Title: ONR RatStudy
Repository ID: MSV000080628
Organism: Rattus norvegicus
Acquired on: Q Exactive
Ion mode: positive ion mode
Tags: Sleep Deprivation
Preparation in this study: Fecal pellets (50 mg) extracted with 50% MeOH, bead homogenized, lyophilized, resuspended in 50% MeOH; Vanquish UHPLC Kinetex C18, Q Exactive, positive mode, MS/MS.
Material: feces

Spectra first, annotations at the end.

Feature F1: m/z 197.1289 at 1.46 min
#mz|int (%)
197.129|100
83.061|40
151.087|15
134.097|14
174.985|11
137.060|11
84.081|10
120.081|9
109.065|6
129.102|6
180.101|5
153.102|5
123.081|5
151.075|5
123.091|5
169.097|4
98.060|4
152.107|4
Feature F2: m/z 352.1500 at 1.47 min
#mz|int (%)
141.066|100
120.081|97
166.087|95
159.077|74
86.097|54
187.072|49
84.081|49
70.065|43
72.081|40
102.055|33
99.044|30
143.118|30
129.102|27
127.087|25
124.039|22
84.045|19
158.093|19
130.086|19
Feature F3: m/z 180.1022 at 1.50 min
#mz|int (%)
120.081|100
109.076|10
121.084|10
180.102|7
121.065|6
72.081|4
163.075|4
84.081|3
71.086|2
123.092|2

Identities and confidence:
F1 (197.1289): Ion formula C10H17N2O2+; adduct and structure open. (p = 0.91).
Annotated peaks: m/z 197.129 C10H17N2O2+ precursor; m/z 180.101 C10H14NO2+ loss of NH3; m/z 169.097 C8H13N2O2+ loss of C2H4; m/z 153.102 C8H13N2O+ loss of C2H4O; m/z 152.107 C9H14NO+ loss of CH3NO; m/z 151.087 C8H11N2O+ loss of C2H6O; m/z 151.075 C9H11O2+ loss of CH6N2; m/z 137.060 C8H9O2+ loss of C2H8N2; m/z 134.097 C9H12N+ loss of CH5NO2; m/z 129.102 C6H13N2O+ loss of C4H4O; m/z 123.091 C7H11N2+ loss of C3H6O2; m/z 123.081 C8H11O+ loss of C2H6N2O; m/z 120.081 C8H10N+ loss of C2H7NO2; m/z 109.065 C7H9O+ loss of C3H8N2O; m/z 98.060 C5H8NO+ loss of C5H9NO; m/z 84.081 C5H10N+; m/z 83.061 C4H7N2+
F2 (352.1500): Level 3: related to the [M+H]+ ion of Glu-Val-Phe, CC(C)C(NC(=O)C(N)CCC(=O)O)C(=O)NC(Cc1ccccc1)C(=O)O, with -C3H6 (-42.0470 Da). That gives C16H21N3O6 ([M+H]+). The scaffold is a hypothesis.
Annotated peaks: m/z 187.072 C7H11N2O4+; m/z 166.087 C9H12NO2+; m/z 159.077 C6H11N2O3+; m/z 143.118 C7H15N2O+; m/z 141.066 C6H9N2O2+; m/z 129.102 C6H13N2O+; m/z 124.039 C6H6NO2+; m/z 120.081 C8H10N+; m/z 102.055 C4H8NO2+; m/z 86.097 C5H12N+; m/z 84.081 C5H10N+; m/z 84.045 C4H6NO+; m/z 72.081 C4H10N+; m/z 70.065 C4H8N+
F3 (180.1022): Neutral formula C10H13NO2 ([M+H]+); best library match Methyl l-phenylalaninate, SMILES COC(=O)C(N)Cc1ccccc1.
Annotated peaks: m/z 180.102 C10H14NO2+ precursor; m/z 163.075 C10H11O2+ loss of NH3; m/z 121.065 C8H9O+ loss of C2H5NO; m/z 120.081 C8H10N+ phenylalanine immonium
